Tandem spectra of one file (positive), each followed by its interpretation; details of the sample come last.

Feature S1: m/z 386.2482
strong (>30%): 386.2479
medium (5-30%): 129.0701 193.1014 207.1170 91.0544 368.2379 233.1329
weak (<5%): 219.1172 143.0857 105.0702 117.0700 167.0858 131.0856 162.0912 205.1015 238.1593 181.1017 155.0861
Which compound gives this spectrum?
Likely formula C27H31NO ([M+H]+, ion C27H32NO+). (p = 0.96). Retention 20.8 min.
Annotated peaks: m/z 91.0544 C7H7+ | m/z 105.0702 C8H9+ | m/z 117.0700 C9H9+ | m/z 129.0701 C10H9+ | m/z 131.0856 C10H11+ | m/z 143.0857 C11H11+ | m/z 167.0858 C13H11+ | m/z 193.1014 C15H13+ (C12H19NO lost) | m/z 207.1170 C16H15+ (C11H17NO lost) | m/z 219.1172 C17H15+ (C10H17NO lost) | m/z 233.1329 C18H17+ (C9H15NO lost) | m/z 368.2379 C27H30N+ (H2O lost) | m/z 386.2479 precursor
Candidates for C27H31NO [M+H]+, with the chance of each: 1-(4,4-diphenylbutyl)-4-phenylpiperidin-4-ol, OC1(c2ccccc2)CCN(CCCC(c2ccccc2)c2ccccc2)CC1: 16% | diphenyl-[1-(3-phenylpropyl)piperidin-4-yl]methanol, OC(c1ccccc1)(c1ccccc1)C1CCN(CCCc2ccccc2)CC1: 8% | CC(NCCCC1c2ccccc2CCc2ccccc21)C(O)c1ccccc1: 3% | other: 73%

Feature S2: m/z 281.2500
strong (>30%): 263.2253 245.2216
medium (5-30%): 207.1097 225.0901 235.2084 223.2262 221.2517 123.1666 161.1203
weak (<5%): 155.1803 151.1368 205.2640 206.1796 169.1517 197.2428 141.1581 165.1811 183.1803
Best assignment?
Not annotated. Retention 20.8 min.

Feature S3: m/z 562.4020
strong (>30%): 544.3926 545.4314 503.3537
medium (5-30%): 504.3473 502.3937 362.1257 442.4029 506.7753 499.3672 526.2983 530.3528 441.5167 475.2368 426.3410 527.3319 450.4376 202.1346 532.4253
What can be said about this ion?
No annotation. Retention 21.4 min.

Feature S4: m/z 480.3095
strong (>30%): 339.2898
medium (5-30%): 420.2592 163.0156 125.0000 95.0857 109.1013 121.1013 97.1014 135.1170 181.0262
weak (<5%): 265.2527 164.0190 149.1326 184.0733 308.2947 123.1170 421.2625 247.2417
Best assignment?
lysophosphatidylethanolamine; LPE 18:1; C23H46NO7P; [M+H]+. Retention 21.6 min.
Annotated peaks: m/z 95.0857 C7H11+ | m/z 97.1014 C7H13+ | m/z 109.1013 C8H13+ | m/z 121.1013 C9H13+ | m/z 135.1170 C10H15+ | m/z 149.1326 C11H17+ | m/z 163.0156 C5H8O4P+ | m/z 181.0262 C5H10O5P+ | m/z 265.2527 C18H33O+ | m/z 339.2898 C21H39O3+ (C2H8NO4P lost)

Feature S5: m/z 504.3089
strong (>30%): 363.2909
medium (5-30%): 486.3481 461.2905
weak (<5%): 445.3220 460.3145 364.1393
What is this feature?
[M+H]+ of LPE 20:3, C25H46NO7P (rule-based lipid annotation). Retention 21.7 min.
Annotated peaks: m/z 363.2909 C23H39O3+ (C2H8NO4P lost)

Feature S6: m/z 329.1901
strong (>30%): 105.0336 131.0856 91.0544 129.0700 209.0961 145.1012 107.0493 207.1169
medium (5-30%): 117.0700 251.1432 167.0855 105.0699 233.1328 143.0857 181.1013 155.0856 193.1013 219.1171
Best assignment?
Likely formula C24H24O ([M+H]+, ion C24H25O+). (p = 0.94). Retention 21.9 min.
Annotated peaks: m/z 91.0544 C7H7+ | m/z 105.0336 C7H5O+ | m/z 105.0699 C8H9+ | m/z 107.0493 C7H7O+ | m/z 117.0700 C9H9+ | m/z 129.0700 C10H9+ | m/z 131.0856 C10H11+ (C14H14O lost) | m/z 143.0857 C11H11+ (C13H14O lost) | m/z 145.1012 C11H13+ (C13H12O lost) | m/z 155.0856 C12H11+ (C12H14O lost) | m/z 167.0855 C13H11+ (C11H14O lost) | m/z 181.1013 C14H13+ (C10H12O lost) | m/z 193.1013 C15H13+ (C9H12O lost) | m/z 207.1169 C16H15+ (C8H10O lost) | m/z 209.0961 C15H13O+ (C9H12 lost) | m/z 219.1171 C17H15+ (C7H10O lost) | m/z 233.1328 C18H17+ (C6H8O lost) | m/z 251.1432 C18H19O+ (C6H6 lost)

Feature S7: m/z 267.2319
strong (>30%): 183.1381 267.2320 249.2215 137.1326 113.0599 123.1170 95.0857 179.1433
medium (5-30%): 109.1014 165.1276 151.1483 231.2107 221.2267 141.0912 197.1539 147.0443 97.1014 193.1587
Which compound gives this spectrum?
Likely formula C17H30O2 ([M+H]+, ion C17H31O2+). (p = 0.75). Retention 21.9 min.
Annotated peaks: m/z 95.0857 C7H11+ (C10H20O2 lost) | m/z 97.1014 C7H13+ (C10H18O2 lost) | m/z 109.1014 C8H13+ (C9H18O2 lost) | m/z 113.0599 C6H9O2+ (C11H22 lost) | m/z 123.1170 C9H15+ (C8H16O2 lost) | m/z 137.1326 C10H17+ (C7H14O2 lost) | m/z 141.0912 C8H13O2+ (C9H18 lost) | m/z 151.1483 C11H19+ (C6H12O2 lost) | m/z 165.1276 C11H17O+ (C6H14O lost) | m/z 179.1433 C12H19O+ (C5H12O lost) | m/z 183.1381 C11H19O2+ (C6H12 lost) | m/z 193.1587 C13H21O+ (C4H10O lost) | m/z 197.1539 C12H21O2+ (C5H10 lost) | m/z 221.2267 C16H29+ (CH2O2 lost) | m/z 231.2107 C17H27+ (2 H2O lost) | m/z 249.2215 C17H29O+ (H2O lost) | m/z 267.2320 precursor
Candidates for C17H30O2 [M+H]+, with the chance of each: 4-dodecyl-2-methyl-2H-furan-5-one, CCCCCCCCCCCCC1=CC(C)OC1=O: 22% | Capensifuranone, CCCC(C)CC(C)CC(C)C1OC(=O)C(C)=C1C: 7% | 2-heptyl-4-hexyl-2H-furan-5-one, CCCCCCCC1C=C(CCCCCC)C(=O)O1: 6% | other: 65%

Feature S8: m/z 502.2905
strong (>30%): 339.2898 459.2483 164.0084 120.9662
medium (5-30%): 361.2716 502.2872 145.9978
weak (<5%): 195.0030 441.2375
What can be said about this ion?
Level 3: C23H46NO7P | [M+Na]+ | LPE 18:1 or isomer. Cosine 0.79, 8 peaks. Retention 22.0 min.
Annotated peaks: m/z 145.9978 C2H6NNaO3P+ | m/z 164.0084 C2H8NNaO4P+ | m/z 195.0030 C3H9NaO6P+ | m/z 339.2898 C21H39O3+ (C2H7NNaO4P lost) | m/z 361.2716 C21H38NaO3+ (C2H8NO4P lost) | m/z 441.2375 C21H39NaO6P+ (C2H7NO lost) | m/z 459.2483 C21H41NaO7P+ (C2H5N lost) | m/z 502.2872 precursor

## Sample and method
Source: Homo sapiens
Instrument: LTQ Orbitrap Velos
Method: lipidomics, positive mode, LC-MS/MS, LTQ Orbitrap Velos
Time: 36 h
Material: primary human airway epithelial cells
Treatment: mock infection
Extract: MPLEx chloroform/methanol, lipid phase
Data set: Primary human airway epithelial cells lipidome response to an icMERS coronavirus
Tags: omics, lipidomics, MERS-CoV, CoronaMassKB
